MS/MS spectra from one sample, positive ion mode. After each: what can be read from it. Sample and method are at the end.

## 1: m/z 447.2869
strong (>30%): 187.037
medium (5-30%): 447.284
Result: Composition C28H40NaO3+; not identified further. Class: Prenol lipids. Another ion of the same compound would help confirm this. (p = 0.96). RT 358 s.
Fragment ions: m/z 187.037 C9H8NaO3+; m/z 447.284 C28H40NaO3+ (precursor)

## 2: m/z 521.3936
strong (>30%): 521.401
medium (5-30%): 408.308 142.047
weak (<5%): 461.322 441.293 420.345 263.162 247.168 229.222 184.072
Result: Not annotated. RT 347 s.

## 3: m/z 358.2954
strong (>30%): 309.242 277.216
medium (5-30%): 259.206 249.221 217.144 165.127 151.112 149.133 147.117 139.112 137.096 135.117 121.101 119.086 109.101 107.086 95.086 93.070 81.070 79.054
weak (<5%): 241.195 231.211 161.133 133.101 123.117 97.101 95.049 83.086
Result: Likely formula C20H36O4 ([M+NH4]+, ion C20H40NO4+). (p = 0.96). RT 335 s.
Fragment ions: m/z 79.054 C6H7+; m/z 81.070 C6H9+; m/z 93.070 C7H9+; m/z 95.086 C7H11+; m/z 107.086 C8H11+; m/z 109.101 C8H13+; m/z 119.086 C9H11+; m/z 121.101 C9H13+; m/z 133.101 C10H13+; m/z 135.117 C10H15+; m/z 137.096 C9H13O+; m/z 139.112 C9H15O+; m/z 147.117 C11H15+; m/z 149.133 C11H17+; m/z 151.112 C10H15O+; m/z 161.133 C12H17+ (C8H23NO4 lost); m/z 165.127 C11H17O+ (C9H23NO3 lost); m/z 217.144 C11H21O4+ (C9H19N lost); m/z 249.221 C17H29O+ (C3H11NO3 lost); m/z 259.206 C18H27O+ (C2H13NO3 lost); m/z 277.216 C18H29O2+ (C2H11NO2 lost); m/z 309.242 C19H33O3+ (CH7NO lost)
Chance of each structure for C20H36O4 [M+NH4]+: dimethyl (E)-octadec-9-enedioate, COC(=O)CCCCCCCC=CCCCCCCCC(=O)OC: 0.10; not listed: 0.90

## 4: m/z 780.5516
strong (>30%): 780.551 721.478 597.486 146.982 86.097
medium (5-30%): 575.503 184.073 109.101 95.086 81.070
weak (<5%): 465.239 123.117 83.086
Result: Likely formula C42H80NO8P ([M+Na]+, ion C42H80NNaO8P+). Class: Glycerophospholipids. (p = 0.99). RT 358 s.
Fragment ions: m/z 81.070 C6H9+; m/z 86.097 C5H12N+; m/z 95.086 C7H11+; m/z 109.101 C8H13+; m/z 146.982 C2H5NaO4P+; m/z 721.478 C39H71NaO8P+ (C3H9N lost); m/z 780.551 C42H80NNaO8P+ (precursor)

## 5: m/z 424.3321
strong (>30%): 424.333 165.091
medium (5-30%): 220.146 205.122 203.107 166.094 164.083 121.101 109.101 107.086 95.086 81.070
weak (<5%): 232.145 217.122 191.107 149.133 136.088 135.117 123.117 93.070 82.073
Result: Formula only (level 4): ion C29H44O2+; adduct uncertain. RT 368 s.
Fragment ions: m/z 81.070 C6H9+; m/z 93.070 C7H9+; m/z 95.086 C7H11+; m/z 107.086 C8H11+; m/z 109.101 C8H13+; m/z 121.101 C9H13+; m/z 135.117 C10H15+; m/z 164.083 C10H12O2+•; m/z 165.091 C10H13O2+; m/z 203.107 C13H15O2+; m/z 205.122 C13H17O2+; m/z 424.333 C29H44O2+ (precursor)

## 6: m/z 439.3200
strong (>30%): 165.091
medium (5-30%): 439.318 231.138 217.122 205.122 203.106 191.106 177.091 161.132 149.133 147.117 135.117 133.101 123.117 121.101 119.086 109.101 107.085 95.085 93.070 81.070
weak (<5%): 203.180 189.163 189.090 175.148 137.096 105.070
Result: Composition C29H43O3+; not identified further. Class: Prenol lipids. (p = 1.00). RT 347 s.
Fragment ions: m/z 81.070 C6H9+; m/z 93.070 C7H9+; m/z 95.085 C7H11+; m/z 107.085 C8H11+; m/z 109.101 C8H13+; m/z 119.086 C9H11+; m/z 121.101 C9H13+; m/z 123.117 C9H15+; m/z 133.101 C10H13+; m/z 135.117 C10H15+; m/z 147.117 C11H15+; m/z 149.133 C11H17+; m/z 161.132 C12H17+; m/z 165.091 C10H13O2+; m/z 177.091 C11H13O2+; m/z 191.106 C12H15O2+; m/z 203.106 C13H15O2+; m/z 205.122 C13H17O2+; m/z 217.122 C14H17O2+; m/z 231.138 C15H19O2+; m/z 439.318 C29H43O3+ (precursor)
Chance of each structure: CC(=CCCC(C)=CCCC1(C)CCc2c(C)c(O)c(C)c(C)c2O1)CCC=C(CO)CO as [M+H-H2O]+: 0.15; CC(=CCCC(C)=CCCC1(C)CCc2c(C)c(O)c(C)c(C)c2O1)CCC=C1COC1 as [M+H]+: 0.04; CC(=CCCC(C)=CCCC(C)(O)CCc1c(C)c(O)c(C)c(C)c1O)CCC=C1COC1 as [M+H-H2O]+: 0.04; not listed: 0.77

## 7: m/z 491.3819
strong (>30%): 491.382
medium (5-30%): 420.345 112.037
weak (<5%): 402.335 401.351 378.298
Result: No confident match or formula. RT 349 s.

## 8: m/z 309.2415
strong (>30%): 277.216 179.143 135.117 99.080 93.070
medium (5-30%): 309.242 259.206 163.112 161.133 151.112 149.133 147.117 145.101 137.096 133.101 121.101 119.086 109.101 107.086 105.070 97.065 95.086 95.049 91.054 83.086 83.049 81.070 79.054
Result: Composition C19H33O3+; not identified further. Class: Fatty Acyls. (p = 1.00). RT 332 s.
Fragment ions: m/z 79.054 C6H7+; m/z 81.070 C6H9+; m/z 83.049 C5H7O+; m/z 83.086 C6H11+; m/z 91.054 C7H7+; m/z 93.070 C7H9+; m/z 95.049 C6H7O+; m/z 95.086 C7H11+; m/z 97.065 C6H9O+; m/z 99.080 C6H11O+; m/z 105.070 C8H9+; m/z 107.086 C8H11+; m/z 109.101 C8H13+; m/z 119.086 C9H11+ (C10H22O3 lost); m/z 121.101 C9H13+ (C10H20O3 lost); m/z 133.101 C10H13+ (C9H20O3 lost); m/z 135.117 C10H15+ (C9H18O3 lost); m/z 137.096 C9H13O+ (C10H20O2 lost); m/z 145.101 C11H13+ (C8H20O3 lost); m/z 147.117 C11H15+ (C8H18O3 lost); m/z 149.133 C11H17+ (C8H16O3 lost); m/z 151.112 C10H15O+ (C9H18O2 lost); m/z 161.133 C12H17+ (C7H16O3 lost); m/z 163.112 C11H15O+ (C8H18O2 lost); m/z 179.143 C12H19O+ (C7H14O2 lost); m/z 259.206 C18H27O+ (CH6O2 lost); m/z 277.216 C18H29O2+ (CH4O lost); m/z 309.242 C19H33O3+ (precursor)

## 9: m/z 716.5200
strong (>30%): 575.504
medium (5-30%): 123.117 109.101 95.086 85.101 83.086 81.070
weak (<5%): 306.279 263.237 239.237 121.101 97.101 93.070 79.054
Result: Lipid: PE 34:2 (C39H74NO8P, [M+H]+). RT 334 s.
Fragment ions: m/z 81.070 C6H9+; m/z 83.086 C6H11+; m/z 85.101 C6H13+; m/z 93.070 C7H9+; m/z 95.086 C7H11+; m/z 97.101 C7H13+; m/z 109.101 C8H13+; m/z 123.117 C9H15+; m/z 575.504 C37H67O4+ (C2H8NO4P lost)

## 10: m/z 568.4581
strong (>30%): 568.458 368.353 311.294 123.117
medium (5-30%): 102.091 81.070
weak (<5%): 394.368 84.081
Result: Likely formula C33H61NO6 ([M+H]+, ion C33H62NO6+). Class: Fatty Acyls. (p = 0.97). RT 341 s.
Fragment ions: m/z 81.070 C6H9+; m/z 84.081 C5H10N+; m/z 102.091 C5H12NO+; m/z 123.117 C9H15+; m/z 311.294 C20H39O2+; m/z 368.353 C23H46NO2+; m/z 568.458 C33H62NO6+ (precursor)
Chance of each structure for C33H61NO6 [M+H]+: CCCCCCCCCCCCCCCCCC(=O)OCCN1C(C)(C)CC(OC(=O)CCC(=O)O)CC1(C)C (in silico): 0.22; not listed: 0.78

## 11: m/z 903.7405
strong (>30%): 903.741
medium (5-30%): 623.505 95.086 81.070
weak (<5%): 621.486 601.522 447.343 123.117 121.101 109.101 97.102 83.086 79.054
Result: Likely formula C57H100O6 ([M+Na]+, ion C57H100NaO6+). Class: Glycerolipids. (p = 0.97). RT 363 s.
Fragment ions: m/z 79.054 C6H7+; m/z 81.070 C6H9+; m/z 83.086 C6H11+; m/z 95.086 C7H11+; m/z 97.102 C7H13+; m/z 109.101 C8H13+; m/z 121.101 C9H13+; m/z 123.117 C9H15+; m/z 447.343 C26H48NaO4+; m/z 601.522 C39H69O4+; m/z 903.741 C57H100NaO6+ (precursor)

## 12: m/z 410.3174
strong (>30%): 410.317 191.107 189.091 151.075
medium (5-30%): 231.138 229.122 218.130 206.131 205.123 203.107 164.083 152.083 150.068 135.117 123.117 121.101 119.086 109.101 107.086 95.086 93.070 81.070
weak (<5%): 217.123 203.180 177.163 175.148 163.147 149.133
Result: Precursor ion composition C28H42O2+; no structure assigned. RT 362 s.
Fragment ions: m/z 81.070 C6H9+; m/z 93.070 C7H9+; m/z 95.086 C7H11+; m/z 107.086 C8H11+; m/z 109.101 C8H13+; m/z 119.086 C9H11+; m/z 121.101 C9H13+; m/z 123.117 C9H15+; m/z 135.117 C10H15+; m/z 149.133 C11H17+; m/z 150.068 C9H10O2+•; m/z 151.075 C9H11O2+; m/z 152.083 C9H12O2+•; m/z 163.147 C12H19+; m/z 175.148 C13H19+; m/z 177.163 C13H21+; m/z 189.091 C12H13O2+; m/z 191.107 C12H15O2+; m/z 203.107 C13H15O2+; m/z 203.180 C15H23+; m/z 205.123 C13H17O2+; m/z 217.123 C14H17O2+ (C14H25 lost); m/z 229.122 C15H17O2+ (C13H25 lost); m/z 231.138 C15H19O2+ (C13H23 lost); m/z 410.317 C28H42O2+ (precursor)

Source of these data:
Source: Zea mays, Bacillus subtilis
Mass spectrometer: Q-Exactive
Study design: Time-course metabolomics of sprouting corn seeds, roots and sprouts, comparing uninoculated controls with seeds treated with Bacillus subtilis (SRF) and a wild-type Bacillus strain (WT). The design samples four time points across plant tissues.
Preparation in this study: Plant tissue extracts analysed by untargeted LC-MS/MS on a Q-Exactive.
Time: time point T2
Material: seed
Study: Corn Time Laps II
Repository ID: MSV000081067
